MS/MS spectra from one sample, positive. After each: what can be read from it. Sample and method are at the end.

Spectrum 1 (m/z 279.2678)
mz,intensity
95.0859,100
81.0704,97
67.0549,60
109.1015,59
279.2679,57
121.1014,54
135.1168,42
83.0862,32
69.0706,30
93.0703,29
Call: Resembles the [M+H-H2O]+ spectrum of FA 16:1 (m/z 237.2213); the precursor differs by +C3H6. Ion formula C19H35O+. Suggests C3H6 more (longer chain). The formula is firmer than the structure. Retention 5.8 min.
Peaks:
279.2679 = precursor
135.1168 = C10H15+
121.1014 = C9H13+
109.1015 = C8H13+
95.0859 = C7H11+
93.0703 = C7H9+
83.0862 = C6H11+
81.0704 = C6H9+
69.0706 = C5H9+
67.0549 = C5H7+

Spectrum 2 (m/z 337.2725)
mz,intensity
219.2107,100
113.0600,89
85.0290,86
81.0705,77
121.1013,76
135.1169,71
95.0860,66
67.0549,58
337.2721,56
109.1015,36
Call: The ion is C21H37O3+. (p = 0.99). Retention 5.8 min.
Peaks:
337.2721 = precursor
219.2107 = C16H27+
135.1169 = C10H15+
121.1013 = C9H13+
113.0600 = C6H9O2+
109.1015 = C8H13+
95.0860 = C7H11+
85.0290 = C4H5O2+
81.0705 = C6H9+
67.0549 = C5H7+

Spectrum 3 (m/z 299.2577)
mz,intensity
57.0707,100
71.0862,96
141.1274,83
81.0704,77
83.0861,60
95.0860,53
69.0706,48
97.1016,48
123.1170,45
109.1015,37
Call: The ion is C18H35O3+. Likely class: Fatty Acyls. (p = 1.00). Retention 5.9 min.
Peaks:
141.1274 = C9H17O+
123.1170 = C9H15+
109.1015 = C8H13+
97.1016 = C7H13+
95.0860 = C7H11+
83.0861 = C6H11+
81.0704 = C6H9+
71.0862 = C5H11+
69.0706 = C5H9+
57.0707 = C4H9+

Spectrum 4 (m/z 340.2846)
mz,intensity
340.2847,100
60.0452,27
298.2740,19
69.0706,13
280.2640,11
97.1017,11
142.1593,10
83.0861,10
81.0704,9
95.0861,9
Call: C20H38NO3+; most likely C20H37NO3 as [M+H]+. No structure assigned. Likely class: Fatty Acyls. (p = 0.80). Retention 6.0 min.
Peaks:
340.2847 = precursor
298.2740 = C18H36NO2+ (C2H2O lost)
280.2640 = C18H34NO+ (C2H4O2 lost)
142.1593 = C9H20N+
97.1017 = C7H13+
95.0861 = C7H11+
83.0861 = C6H11+
81.0704 = C6H9+
69.0706 = C5H9+
60.0452 = C2H6NO+

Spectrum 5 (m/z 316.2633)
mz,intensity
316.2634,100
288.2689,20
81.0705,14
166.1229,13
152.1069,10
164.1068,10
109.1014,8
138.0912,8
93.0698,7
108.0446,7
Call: Ion formula probably C21H34NO+. (p = 0.74). Retention 6.0 min.
Peaks:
316.2634 = precursor
288.2689 = C20H34N+ (CO lost)
166.1229 = C10H16NO+
164.1068 = C10H14NO+
152.1069 = C9H14NO+
138.0912 = C8H12NO+
109.1014 = C8H13+
108.0446 = C6H6NO+
93.0698 = C7H9+
81.0705 = C6H9+

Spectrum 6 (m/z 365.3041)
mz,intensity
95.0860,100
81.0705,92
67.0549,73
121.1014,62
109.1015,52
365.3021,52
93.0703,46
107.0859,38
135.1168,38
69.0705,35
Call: Unassigned. Retention 6.3 min.

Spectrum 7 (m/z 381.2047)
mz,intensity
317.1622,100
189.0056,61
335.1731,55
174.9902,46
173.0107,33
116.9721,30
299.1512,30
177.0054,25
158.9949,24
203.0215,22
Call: No confident match or formula. Retention 6.4 min.

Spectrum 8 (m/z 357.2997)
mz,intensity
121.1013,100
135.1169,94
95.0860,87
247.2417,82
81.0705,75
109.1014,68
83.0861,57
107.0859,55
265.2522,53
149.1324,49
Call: [M+H]+ of MG 18:1, C21H40O4; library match, given at the level the spectrum supports. The chain is known only by its carbons and double bonds. (monoacylglycerol). Retention 6.4 min.
Peaks:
265.2522 = C18H33O+ (C3H8O3 lost)
247.2417 = C18H31+
149.1324 = C11H17+
135.1169 = C10H15+
121.1013 = C9H13+
109.1014 = C8H13+
107.0859 = C8H11+
95.0860 = C7H11+
83.0861 = C6H11+
81.0705 = C6H9+

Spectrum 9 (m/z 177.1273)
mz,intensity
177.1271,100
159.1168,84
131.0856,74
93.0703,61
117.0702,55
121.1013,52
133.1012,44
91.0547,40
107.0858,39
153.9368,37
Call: The ion is C12H17O+. (p = 1.00). Retention 6.5 min.
Peaks:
177.1271 = precursor
159.1168 = C12H15+ (H2O lost)
133.1012 = C10H13+ (C2H4O lost)
131.0856 = C10H11+ (C2H6O lost)
121.1013 = C9H13+ (C3H4O lost)
117.0702 = C9H9+ (C3H8O lost)
107.0858 = C8H11+ (C4H6O lost)
93.0703 = C7H9+ (C5H8O lost)
91.0547 = C7H7+ (C5H10O lost)

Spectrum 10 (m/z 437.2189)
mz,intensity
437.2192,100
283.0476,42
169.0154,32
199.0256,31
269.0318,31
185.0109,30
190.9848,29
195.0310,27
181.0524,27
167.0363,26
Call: No annotation. Retention 6.5 min.

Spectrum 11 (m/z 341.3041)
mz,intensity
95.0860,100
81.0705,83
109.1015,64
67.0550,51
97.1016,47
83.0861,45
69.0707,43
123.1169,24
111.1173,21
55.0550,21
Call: The ion is C21H41O3+. (p = 1.00). Retention 6.6 min.
Peaks:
123.1169 = C9H15+
111.1173 = C8H15+
109.1015 = C8H13+
97.1016 = C7H13+
95.0860 = C7H11+
83.0861 = C6H11+
81.0705 = C6H9+
69.0707 = C5H9+
67.0550 = C5H7+
55.0550 = C4H7+
Possible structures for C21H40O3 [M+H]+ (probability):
(2-heptadec-8-enyl-1,3-dioxolan-4-yl)methanol, CCCCCCCCC=CCCCCCCCC1OCC(CO)O1 0.14
something else 0.86

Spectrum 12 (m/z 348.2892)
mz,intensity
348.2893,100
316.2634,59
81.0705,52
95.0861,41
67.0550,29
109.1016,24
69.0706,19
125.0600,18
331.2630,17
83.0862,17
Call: The ion is C22H38NO2+. (p = 0.98). Retention 6.6 min.
Peaks:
348.2893 = precursor
331.2630 = C22H35O2+ (NH3 lost)
316.2634 = C21H34NO+ (CH4O lost)
125.0600 = C7H9O2+
109.1016 = C8H13+
95.0861 = C7H11+
83.0862 = C6H11+
81.0705 = C6H9+
69.0706 = C5H9+
67.0550 = C5H7+

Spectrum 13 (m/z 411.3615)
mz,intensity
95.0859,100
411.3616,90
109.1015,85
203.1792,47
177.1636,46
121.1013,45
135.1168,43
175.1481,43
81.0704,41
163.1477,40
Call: The ion is C29H47O+. Likely class: Prenol lipids. (p = 1.00). Retention 6.6 min.
Peaks:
411.3616 = precursor
203.1792 = C15H23+
177.1636 = C13H21+
175.1481 = C13H19+
163.1477 = C12H19+
135.1168 = C10H15+
121.1013 = C9H13+
109.1015 = C8H13+
95.0859 = C7H11+
81.0704 = C6H9+

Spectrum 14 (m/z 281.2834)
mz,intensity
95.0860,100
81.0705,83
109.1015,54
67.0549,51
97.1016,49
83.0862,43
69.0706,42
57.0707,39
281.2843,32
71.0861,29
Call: The ion is C19H37O+. (p = 1.00). Retention 6.7 min.
Peaks:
281.2843 = precursor
109.1015 = C8H13+
97.1016 = C7H13+
95.0860 = C7H11+
83.0862 = C6H11+
81.0705 = C6H9+
71.0861 = C5H11+
69.0706 = C5H9+
67.0549 = C5H7+
57.0707 = C4H9+

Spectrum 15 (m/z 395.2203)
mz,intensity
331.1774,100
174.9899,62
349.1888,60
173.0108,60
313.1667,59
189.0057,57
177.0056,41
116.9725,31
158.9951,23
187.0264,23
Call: No confident match or formula. Retention 6.7 min.

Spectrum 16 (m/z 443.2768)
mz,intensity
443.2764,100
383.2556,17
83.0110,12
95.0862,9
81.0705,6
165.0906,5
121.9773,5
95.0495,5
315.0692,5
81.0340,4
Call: C25H40NaO5+; most likely C25H40O5 as [M+Na]+. No structure assigned. (p = 0.95). Retention 6.8 min.
Peaks:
443.2764 = precursor
383.2556 = C23H36NaO3+ (C2H4O2 lost)
165.0906 = C10H13O2+
95.0862 = C7H11+
95.0495 = C6H7O+
83.0110 = C2H4NaO2+
81.0705 = C6H9+
81.0340 = C5H5O+
Possible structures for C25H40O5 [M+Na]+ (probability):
UNII-HU5FN3P28K, CC(=O)OC1CCC2(C)C(CCC3C2CCC2(C)C3CCC2(O)C(C)OC(C)=O)C1 0.13
COC1C=C(C)C2(C)CCC(C)C(C)(CCC(=CCOC(C)=O)COC(C)=O)C2C1 0.03
CC(=O)OC1CCC2(C)C(CCC3C2CCC2(C)C(C(CO)OC(C)=O)CCC32)C1 0.03
something else 0.81

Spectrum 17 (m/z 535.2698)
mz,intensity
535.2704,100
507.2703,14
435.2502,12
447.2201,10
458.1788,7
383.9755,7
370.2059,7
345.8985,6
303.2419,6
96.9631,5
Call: Unassigned. Retention 6.8 min.

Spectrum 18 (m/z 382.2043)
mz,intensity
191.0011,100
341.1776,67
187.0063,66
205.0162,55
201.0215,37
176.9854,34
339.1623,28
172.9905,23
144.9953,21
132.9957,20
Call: Unknown. Retention 6.9 min.

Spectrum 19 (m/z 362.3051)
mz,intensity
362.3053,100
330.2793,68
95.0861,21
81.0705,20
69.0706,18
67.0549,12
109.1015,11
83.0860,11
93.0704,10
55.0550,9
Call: The ion is C23H40NO2+. (p = 0.97). Retention 6.9 min.
Peaks:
362.3053 = precursor
330.2793 = C22H36NO+ (CH4O lost)
109.1015 = C8H13+
95.0861 = C7H11+
93.0704 = C7H9+
83.0860 = C6H11+
81.0705 = C6H9+
69.0706 = C5H9+
67.0549 = C5H7+
55.0550 = C4H7+

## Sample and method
Organism or sample type: Homo sapiens
MS platform: Q Exactive
Study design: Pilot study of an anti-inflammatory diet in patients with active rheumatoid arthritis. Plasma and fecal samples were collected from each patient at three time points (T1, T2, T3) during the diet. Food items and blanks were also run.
Run details: material: feces; clinical group: rheumatoid arthritis; treatment: anti-inflammatory diet; extract: methanol-water (1:1); method: C18 reverse phase, ESI positive, Q Exactive; time: visit T1
Project: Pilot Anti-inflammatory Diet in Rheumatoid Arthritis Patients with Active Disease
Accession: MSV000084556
